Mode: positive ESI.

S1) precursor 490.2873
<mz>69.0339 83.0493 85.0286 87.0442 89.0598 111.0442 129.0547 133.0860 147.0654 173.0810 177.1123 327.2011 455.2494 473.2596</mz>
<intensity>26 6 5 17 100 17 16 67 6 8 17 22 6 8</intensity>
<ion>"C4H5O+" "C5H7O+" "C4H5O2+" "C4H7O2+" "C4H9O2+" "C6H7O2+" "C6H9O3+" "C6H13O3+" "C6H11O4+" "C8H13O4+" "C8H17O4+" "C14H31O8+" "C20H39O11+" "C20H41O12+"</ion>
Interpretation: C20H44NO12+; most likely C20H40O12 as [M+NH4]+. No structure assigned. Likely class: Organooxygen compounds. Observed at 1.8 min.

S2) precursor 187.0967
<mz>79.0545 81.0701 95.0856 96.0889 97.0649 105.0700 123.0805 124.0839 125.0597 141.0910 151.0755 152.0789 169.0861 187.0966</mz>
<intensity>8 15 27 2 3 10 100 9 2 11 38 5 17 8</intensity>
<ion>"C6H7+" "C6H9+" "C7H11+" "" "" "C8H9+" "C8H11O+" "" "" "C8H13O2+" "C9H11O2+" "" "C9H13O3+" "precursor"</ion>
Interpretation: C9H15O4+; most likely C9H14O4 as [M+H]+. No structure assigned. Observed at 1.8 min.
Candidates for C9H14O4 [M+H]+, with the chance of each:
- 3-(7-oxooxepan-2-yl)propanoic acid, O=C(O)CCC1CCCCC(=O)O1: 6%
- not listed: 94%

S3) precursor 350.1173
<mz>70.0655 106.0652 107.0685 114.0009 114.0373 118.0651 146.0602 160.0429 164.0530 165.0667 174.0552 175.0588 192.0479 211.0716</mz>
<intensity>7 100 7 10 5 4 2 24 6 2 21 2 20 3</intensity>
<ion>"C4H8N+" "C7H8N+" "" "C4H4NOS+" "C5H8NS+" "C8H8N+" "C9H8NO+" "C6H10NO2S+" "C9H10NS+" "C8H9N2O2+" "C10H8NO2+" "" "C10H10NOS+" "C9H11N2O4+"</ion>
Interpretation: [M+H]+, C16H19N3O4S, CC1(C)SC2C(NC(=O)C(N)c3ccccc3)C(=O)N2C1C(=O)O, Ampicillin [level 2]. Class: Organoheterocyclic compounds / Lactams. Observed at 1.8 min.

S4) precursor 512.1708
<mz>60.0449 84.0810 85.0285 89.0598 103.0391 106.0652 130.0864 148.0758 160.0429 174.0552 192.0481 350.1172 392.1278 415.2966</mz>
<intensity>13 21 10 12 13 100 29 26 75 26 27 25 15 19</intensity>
<ion>"C2H6NO+" "C5H10N+" "C4H5O2+" "C4H9O2+" "C4H7O3+" "C7H8N+" "C6H12NO2+" "C9H10NO+" "C6H10NO2S+" "C10H8NO2+" "C10H10NOS+" "C16H20N3O4S+" "C18H22N3O5S+" ""</ion>
Interpretation: C22H30N3O9S+; most likely C22H29N3O9S as [M+H]+. No structure assigned. Likely class: Peptidomimetics. Observed at 2.0 min.
Candidates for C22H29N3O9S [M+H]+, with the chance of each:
- CC1(C)SC2C(NC(=O)C(NC3OC(CO)C(O)C(O)C3O)c3ccccc3)C(=O)N2C1C(=O)O (in silico): 10%
- not listed: 90%

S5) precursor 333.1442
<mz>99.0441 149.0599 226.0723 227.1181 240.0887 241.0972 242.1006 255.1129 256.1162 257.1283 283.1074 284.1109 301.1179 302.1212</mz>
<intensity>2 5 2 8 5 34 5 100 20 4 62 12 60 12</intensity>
<ion>"" "C9H9O2+" "" "C14H15N2O+" "" "C14H13N2O2+" "" "C15H15N2O2+" "" "C15H17N2O2+" "C16H15N2O3+" "" "C16H17N2O4+" ""</ion>
Interpretation: C17H21N2O5+; most likely C17H20N2O5 as [M+H]+. No structure assigned. Observed at 2.5 min.

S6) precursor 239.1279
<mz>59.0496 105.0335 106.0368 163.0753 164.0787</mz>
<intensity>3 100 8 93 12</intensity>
<ion>"" "C7H5O+" "" "C10H11O2+" ""</ion>
Interpretation: C13H19O4+; most likely C13H18O4 as [M+H]+. No structure assigned. Observed at 2.9 min.

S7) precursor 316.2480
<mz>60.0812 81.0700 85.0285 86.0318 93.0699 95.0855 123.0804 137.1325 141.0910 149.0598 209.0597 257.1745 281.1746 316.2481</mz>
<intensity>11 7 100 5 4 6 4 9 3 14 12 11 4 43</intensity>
<ion>"C3H10N+" "C6H9+" "C4H5O2+" "" "" "C7H11+" "" "C10H17+" "" "C9H9O2+" "" "C14H25O4+" "" "precursor"</ion>
Interpretation: CAR 10:0, C17H33NO4, [M+H]+; acylcarnitine by its class-specific fragments. Observed at 3.0 min.

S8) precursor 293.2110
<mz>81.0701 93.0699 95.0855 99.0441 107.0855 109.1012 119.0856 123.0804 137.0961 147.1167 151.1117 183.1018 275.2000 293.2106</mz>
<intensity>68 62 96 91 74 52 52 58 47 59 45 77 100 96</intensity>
<ion>"C6H9+" "C7H9+" "C7H11+" "C5H7O2+" "C8H11+" "C8H13+" "C9H11+" "C8H11O+" "C9H13O+" "C11H15+" "C10H15O+" "C10H15O3+" "C18H27O2+" "precursor"</ion>
Interpretation: Ion formula C18H29O3+; adduct and structure open. Observed at 3.0 min.

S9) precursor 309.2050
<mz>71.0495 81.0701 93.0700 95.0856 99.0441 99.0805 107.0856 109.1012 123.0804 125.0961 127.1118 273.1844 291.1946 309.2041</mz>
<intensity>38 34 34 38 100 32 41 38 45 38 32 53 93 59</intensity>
<ion>"C4H7O+" "C6H9+" "C7H9+" "C7H11+" "C5H7O2+" "C6H11O+" "C8H11+" "C8H13+" "C8H11O+" "C8H13O+" "" "" "C18H27O3+" "precursor"</ion>
Interpretation: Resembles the [M+H-H2O]+ spectrum of FA 18:3;O2 (m/z 293.2111); the precursor differs by +O. Ion formula C18H29O4+. The link is tentative. Observed at 3.0 min.

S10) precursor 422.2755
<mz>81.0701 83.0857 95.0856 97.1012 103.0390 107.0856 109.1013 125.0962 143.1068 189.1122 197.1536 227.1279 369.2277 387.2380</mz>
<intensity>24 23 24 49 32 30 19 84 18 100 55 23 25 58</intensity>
<ion>"C6H9+" "C6H11+" "C7H11+" "C7H13+" "C4H7O3+" "C8H11+" "C8H13+" "C8H13O+" "C8H15O2+" "C9H17O4+" "C12H21O2+" "C12H19O4+" "C20H33O6+" "C20H35O7+"</ion>
Interpretation: C20H40NO8+; most likely C20H36O8 as [M+NH4]+. No structure assigned. Observed at 3.2 min.

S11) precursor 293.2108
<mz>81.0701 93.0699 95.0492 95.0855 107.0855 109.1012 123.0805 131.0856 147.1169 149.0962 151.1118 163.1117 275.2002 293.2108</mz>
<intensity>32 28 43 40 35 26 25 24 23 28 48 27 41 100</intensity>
<ion>"C6H9+" "C7H9+" "C6H7O+" "C7H11+" "C8H11+" "C8H13+" "C8H11O+" "C10H11+" "C11H15+" "C10H13O+" "C10H15O+" "C11H15O+" "C18H27O2+" "precursor"</ion>
Interpretation: Ion formula C18H29O3+; adduct and structure open. Observed at 3.2 min.

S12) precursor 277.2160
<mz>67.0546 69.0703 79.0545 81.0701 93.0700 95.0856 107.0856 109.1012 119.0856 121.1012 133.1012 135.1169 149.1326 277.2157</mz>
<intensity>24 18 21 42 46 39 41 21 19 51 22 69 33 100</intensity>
<ion>"C5H7+" "C5H9+" "C6H7+" "C6H9+" "C7H9+" "C7H11+" "C8H11+" "C8H13+" "C9H11+" "C9H13+" "C10H13+" "C10H15+" "C11H17+" "precursor"</ion>
Interpretation: Ion formula C18H29O2+; adduct and structure open. Observed at 3.3 min.

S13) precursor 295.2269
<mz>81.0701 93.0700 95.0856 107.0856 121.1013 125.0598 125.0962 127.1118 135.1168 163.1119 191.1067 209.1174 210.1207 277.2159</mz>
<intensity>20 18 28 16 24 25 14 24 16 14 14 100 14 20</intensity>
<ion>"C6H9+" "C7H9+" "C7H11+" "C8H11+" "C9H13+" "C7H9O2+" "C8H13O+" "C8H15O+" "C10H15+" "C11H15O+" "" "C12H17O3+" "" "C18H29O2+"</ion>
Interpretation: Ion formula C18H31O3+; adduct and structure open. Observed at 3.4 min.

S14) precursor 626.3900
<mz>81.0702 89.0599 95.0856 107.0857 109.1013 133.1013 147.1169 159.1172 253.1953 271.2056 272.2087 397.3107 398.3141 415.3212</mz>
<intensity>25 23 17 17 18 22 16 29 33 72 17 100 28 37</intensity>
<ion>"C6H9+" "C4H9O2+" "C7H11+" "C8H11+" "C8H13+" "C10H13+" "C11H15+" "C12H15+" "C19H25+" "C19H27O+" "" "C27H41O2+" "" "C27H43O3+"</ion>
Interpretation: C33H56NO10+; most likely C33H52O10 as [M+NH4]+. No structure assigned. Likely class: Steroids and steroid derivatives. Observed at 3.4 min.

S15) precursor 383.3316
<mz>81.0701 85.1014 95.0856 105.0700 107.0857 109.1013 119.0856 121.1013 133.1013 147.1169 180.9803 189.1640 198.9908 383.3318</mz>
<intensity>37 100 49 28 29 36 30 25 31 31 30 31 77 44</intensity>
<ion>"C6H9+" "C6H13+" "C7H11+" "C8H9+" "C8H11+" "C8H13+" "C9H11+" "C9H13+" "C10H13+" "C11H15+" "" "C14H21+" "" "precursor"</ion>
Interpretation: Ion formula C27H43O+; adduct and structure open. Likely class: Steroids and steroid derivatives. Observed at 3.4 min.
Candidates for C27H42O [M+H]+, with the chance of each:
- CC(C)C(=O)CCC(C)C1CCC2C3=CC=C4CCCCC4(C)C3CCC21C: 26%
- not listed: 74%

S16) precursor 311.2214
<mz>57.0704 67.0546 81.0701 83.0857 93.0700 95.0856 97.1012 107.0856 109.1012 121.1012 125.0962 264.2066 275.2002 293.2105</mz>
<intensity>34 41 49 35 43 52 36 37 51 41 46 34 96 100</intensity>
<ion>"C4H9+" "C5H7+" "C6H9+" "C6H11+" "C7H9+" "C7H11+" "C7H13+" "C8H11+" "C8H13+" "C9H13+" "C8H13O+" "" "C18H27O2+" "C18H29O3+"</ion>
Interpretation: Ion formula C18H31O4+; adduct and structure open. Observed at 3.5 min.

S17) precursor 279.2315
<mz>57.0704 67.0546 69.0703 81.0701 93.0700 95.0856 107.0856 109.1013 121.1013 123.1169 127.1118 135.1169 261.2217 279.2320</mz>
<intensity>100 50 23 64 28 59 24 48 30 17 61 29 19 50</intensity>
<ion>"C4H9+" "C5H7+" "C5H9+" "C6H9+" "C7H9+" "C7H11+" "C8H11+" "C8H13+" "C9H13+" "C9H15+" "C8H15O+" "C10H15+" "C18H29O+" "precursor"</ion>
Interpretation: Ion formula C18H31O2+; adduct and structure open. Observed at 3.5 min.

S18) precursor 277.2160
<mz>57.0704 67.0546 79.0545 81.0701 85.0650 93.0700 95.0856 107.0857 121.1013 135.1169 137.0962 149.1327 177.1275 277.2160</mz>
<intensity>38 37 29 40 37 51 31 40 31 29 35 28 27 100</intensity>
<ion>"C4H9+" "C5H7+" "C6H7+" "C6H9+" "C5H9O+" "C7H9+" "C7H11+" "C8H11+" "C9H13+" "C10H15+" "C9H13O+" "C11H17+" "C12H17O+" "precursor"</ion>
Interpretation: Ion formula C18H29O2+; adduct and structure open. Observed at 3.6 min.

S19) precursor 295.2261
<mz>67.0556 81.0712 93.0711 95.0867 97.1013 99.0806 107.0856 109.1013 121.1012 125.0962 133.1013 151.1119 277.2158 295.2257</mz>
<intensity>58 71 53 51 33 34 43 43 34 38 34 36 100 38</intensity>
<ion>"" "" "" "" "C7H13+" "C6H11O+" "C8H11+" "C8H13+" "C9H13+" "C8H13O+" "C10H13+" "C10H15O+" "C18H29O2+" "precursor"</ion>
Interpretation: Ion formula C18H31O3+; adduct and structure open. Observed at 3.6 min.

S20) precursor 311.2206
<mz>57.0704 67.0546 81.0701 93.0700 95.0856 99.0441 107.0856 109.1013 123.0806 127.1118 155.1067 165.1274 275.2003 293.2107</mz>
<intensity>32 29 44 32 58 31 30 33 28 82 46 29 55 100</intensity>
<ion>"C4H9+" "C5H7+" "C6H9+" "C7H9+" "C7H11+" "C5H7O2+" "C8H11+" "C8H13+" "C8H11O+" "" "C9H15O2+" "C11H17O+" "C18H27O2+" "C18H29O3+"</ion>
Interpretation: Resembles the [M+H-H2O]+ spectrum of 8-hydroxy-8-(3-octyloxiran-2-yl)octanoic acid (CCCCCCCCC1OC1C(O)CCCCCCC(=O)O, m/z 297.2424); the precursor differs by +O -H2. That gives C18H31O4+. The link is tentative. Observed at 3.6 min.

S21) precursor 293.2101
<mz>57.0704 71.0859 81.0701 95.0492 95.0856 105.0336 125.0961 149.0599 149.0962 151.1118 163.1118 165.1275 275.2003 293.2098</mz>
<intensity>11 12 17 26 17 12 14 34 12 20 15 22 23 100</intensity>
<ion>"C4H9+" "C5H11+" "C6H9+" "C6H7O+" "C7H11+" "C7H5O+" "C8H13O+" "C9H9O2+" "C10H13O+" "C10H15O+" "C11H15O+" "C11H17O+" "C18H27O2+" "precursor"</ion>
Interpretation: Ion formula C18H29O3+; adduct and structure open. Observed at 3.9 min.

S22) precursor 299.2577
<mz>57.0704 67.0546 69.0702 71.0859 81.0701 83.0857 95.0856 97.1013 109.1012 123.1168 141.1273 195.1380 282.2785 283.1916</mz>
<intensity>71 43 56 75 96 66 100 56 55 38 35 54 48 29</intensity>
<ion>"C4H9+" "C5H7+" "C5H9+" "C5H11+" "C6H9+" "C6H11+" "C7H11+" "C7H13+" "C8H13+" "C9H15+" "C9H17O+" "" "" ""</ion>
Interpretation: Ion formula C18H35O3+; adduct and structure open. Likely class: Fatty Acyls. Observed at 4.0 min.

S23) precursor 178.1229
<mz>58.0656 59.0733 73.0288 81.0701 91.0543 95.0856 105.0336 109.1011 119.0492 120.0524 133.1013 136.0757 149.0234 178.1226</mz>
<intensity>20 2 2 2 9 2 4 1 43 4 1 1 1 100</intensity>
<ion>"C3H8N+" "" "" "C6H9+" "C7H7+" "C7H11+" "C7H5O+" "" "C8H7O+" "" "" "" "" "precursor"</ion>
Interpretation: Ion formula C11H16NO+; adduct and structure open. Observed at 4.0 min.
Candidates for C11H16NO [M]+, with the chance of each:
- (2-formylphenyl)methyl-trimethylazanium, C[N+](C)(C)Cc1ccccc1C=O: 16%
- trimethyl(phenacyl)azanium, C[N+](C)(C)CC(=O)c1ccccc1: 9%
- (3-formylphenyl)methyl-trimethylazanium, C[N+](C)(C)Cc1cccc(C=O)c1: 6%
- not listed: 69%

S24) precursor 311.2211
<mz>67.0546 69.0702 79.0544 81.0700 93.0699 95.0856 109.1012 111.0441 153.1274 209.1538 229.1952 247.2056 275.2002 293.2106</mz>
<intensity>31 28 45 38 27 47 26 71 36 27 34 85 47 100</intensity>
<ion>"C5H7+" "C5H9+" "C6H7+" "C6H9+" "C7H9+" "C7H11+" "C8H13+" "C6H7O2+" "C10H17O+" "C13H21O2+" "C17H25+" "C17H27O+" "C18H27O2+" "C18H29O3+"</ion>
Interpretation: Ion formula C18H31O4+; adduct and structure open. Observed at 4.0 min.

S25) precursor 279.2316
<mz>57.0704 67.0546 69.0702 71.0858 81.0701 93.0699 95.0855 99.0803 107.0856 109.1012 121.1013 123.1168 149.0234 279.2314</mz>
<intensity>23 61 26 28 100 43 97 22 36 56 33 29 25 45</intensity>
<ion>"C4H9+" "C5H7+" "C5H9+" "C5H11+" "C6H9+" "C7H9+" "C7H11+" "C6H11O+" "C8H11+" "C8H13+" "C9H13+" "C9H15+" "" "precursor"</ion>
Interpretation: Ion formula C18H31O2+; adduct and structure open. Likely class: Fatty Acyls. Observed at 4.1 min.

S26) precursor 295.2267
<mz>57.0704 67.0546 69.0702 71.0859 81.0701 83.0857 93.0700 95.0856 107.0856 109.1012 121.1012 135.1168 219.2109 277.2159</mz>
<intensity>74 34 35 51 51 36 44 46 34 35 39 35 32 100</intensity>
<ion>"C4H9+" "C5H7+" "C5H9+" "C5H11+" "C6H9+" "C6H11+" "C7H9+" "C7H11+" "C8H11+" "C8H13+" "C9H13+" "C10H15+" "C16H27+" "C18H29O2+"</ion>
Interpretation: Ion formula C18H31O3+; adduct and structure open. Observed at 4.1 min.

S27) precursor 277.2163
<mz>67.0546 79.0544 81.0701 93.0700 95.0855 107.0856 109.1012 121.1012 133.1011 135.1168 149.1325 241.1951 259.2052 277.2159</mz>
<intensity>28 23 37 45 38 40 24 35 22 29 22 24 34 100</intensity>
<ion>"C5H7+" "C6H7+" "C6H9+" "C7H9+" "C7H11+" "C8H11+" "C8H13+" "C9H13+" "C10H13+" "C10H15+" "C11H17+" "C18H25+" "C18H27O+" "precursor"</ion>
Interpretation: Ion formula C18H29O2+; adduct and structure open. Observed at 4.1 min.

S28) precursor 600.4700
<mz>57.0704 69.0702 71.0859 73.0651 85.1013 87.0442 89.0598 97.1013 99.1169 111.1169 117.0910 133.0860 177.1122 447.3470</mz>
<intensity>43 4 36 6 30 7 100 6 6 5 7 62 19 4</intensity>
<ion>"C4H9+" "C5H9+" "C5H11+" "C4H9O+" "C6H13+" "C4H7O2+" "C4H9O2+" "C7H13+" "C7H15+" "C8H15+" "C6H13O2+" "C6H13O3+" "C8H17O4+" ""</ion>
Interpretation: Neutral formula C30H62O10 ([M+NH4]+); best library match Polidocanol, SMILES CCCCCCCCCCCCOCCOCCOCCOCCOCCOCCOCCOCCOCCO. Chain, branch and double-bond positions are not determined. Observed at 4.4 min.

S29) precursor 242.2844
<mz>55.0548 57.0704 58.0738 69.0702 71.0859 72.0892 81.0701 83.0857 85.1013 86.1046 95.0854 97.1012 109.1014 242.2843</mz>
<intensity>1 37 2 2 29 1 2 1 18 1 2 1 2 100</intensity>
<ion>"" "C4H9+" "" "C5H9+" "C5H11+" "" "" "C6H11+" "C6H13+" "" "" "" "" "precursor"</ion>
Interpretation: Ion formula C16H36N+; adduct and structure open. Likely class: Organonitrogen compounds. Observed at 4.4 min.

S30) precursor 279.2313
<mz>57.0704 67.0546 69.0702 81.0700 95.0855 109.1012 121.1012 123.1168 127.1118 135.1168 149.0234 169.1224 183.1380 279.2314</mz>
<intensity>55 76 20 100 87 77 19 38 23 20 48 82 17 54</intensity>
<ion>"C4H9+" "C5H7+" "C5H9+" "C6H9+" "C7H11+" "C8H13+" "C9H13+" "C9H15+" "C8H15O+" "C10H15+" "" "C10H17O2+" "C11H19O2+" "precursor"</ion>
Interpretation: Ion formula C18H31O2+; adduct and structure open. Observed at 4.5 min.

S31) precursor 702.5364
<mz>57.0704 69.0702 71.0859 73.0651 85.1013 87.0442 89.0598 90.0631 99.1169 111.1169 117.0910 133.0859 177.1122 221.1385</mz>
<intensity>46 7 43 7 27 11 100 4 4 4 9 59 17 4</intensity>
<ion>"C4H9+" "C5H9+" "C5H11+" "C4H9O+" "C6H13+" "C4H7O2+" "C4H9O2+" "" "C7H15+" "" "C6H13O2+" "C6H13O3+" "C8H17O4+" ""</ion>
Interpretation: C35H76NO12+; most likely C35H72O12 as [M+NH4]+. No structure assigned. Likely class: Organooxygen compounds. Observed at 4.5 min.
Candidates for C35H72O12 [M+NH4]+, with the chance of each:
- CCCCCCCCCCCCCOCCOCCOCCOCCOCCOCCOCCOCCOCCOCCOCCO: 30%
- CC(C)CCCCCCCCCCOCCOCCOCCOCCOCCOCCOCCOCCOCCOCCOCCO: 8%
- not listed: 62%

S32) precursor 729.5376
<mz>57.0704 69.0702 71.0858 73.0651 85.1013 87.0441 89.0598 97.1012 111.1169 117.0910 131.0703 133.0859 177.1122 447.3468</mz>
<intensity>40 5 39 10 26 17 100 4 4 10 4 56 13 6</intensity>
<ion>"C4H9+" "C5H9+" "C5H11+" "C4H9O+" "C6H13+" "C4H7O2+" "C4H9O2+" "" "" "C6H13O2+" "" "C6H13O3+" "C8H17O4+" ""</ion>
Interpretation: C37H77O13+; most likely C37H76O13 as [M+H]+. No structure assigned. Likely class: Organooxygen compounds. Observed at 4.5 min.
Candidates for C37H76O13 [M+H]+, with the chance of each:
- CCCCCCCCCCCCCOCCOCCOCCOCCOCCOCCOCCOCCOCCOCCOCCOCCO: 30%
- CC(C)CCCCCCCCCCOCCOCCOCCOCCOCCOCCOCCOCCOCCOCCOCCOCCO: 4%
- not listed: 66%

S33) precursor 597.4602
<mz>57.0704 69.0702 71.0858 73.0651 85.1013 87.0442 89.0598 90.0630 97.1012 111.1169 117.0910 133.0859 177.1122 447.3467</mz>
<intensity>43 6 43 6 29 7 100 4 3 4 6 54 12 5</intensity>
<ion>"C4H9+" "C5H9+" "C5H11+" "C4H9O+" "C6H13+" "C4H7O2+" "C4H9O2+" "" "" "" "C6H13O2+" "C6H13O3+" "C8H17O4+" ""</ion>
Interpretation: C31H65O10+; most likely C31H64O10 as [M+H]+. No structure assigned. Likely class: Organooxygen compounds. Observed at 4.6 min.
Candidates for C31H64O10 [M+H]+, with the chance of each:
- CCCCCCCCCCCCCOCCOCCOCCOCCOCCOCCOCCOCCOCCO: 29%
- CC(C)CCCCCCCCCCOCCOCCOCCOCCOCCOCCOCCOCCOCCO: 6%
- CCCCCCCCCCC(C)COCCOCCOCCOCCOCCOCCOCCOCCOCCO: 3%
- not listed: 62%

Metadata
Organism: Homo sapiens
Acquired on: Q Exactive
This injection: material: feces; method: C18 reverse phase, positive ESI, Q Exactive; extract: ethanol-water (9:1); time: day 5
Repository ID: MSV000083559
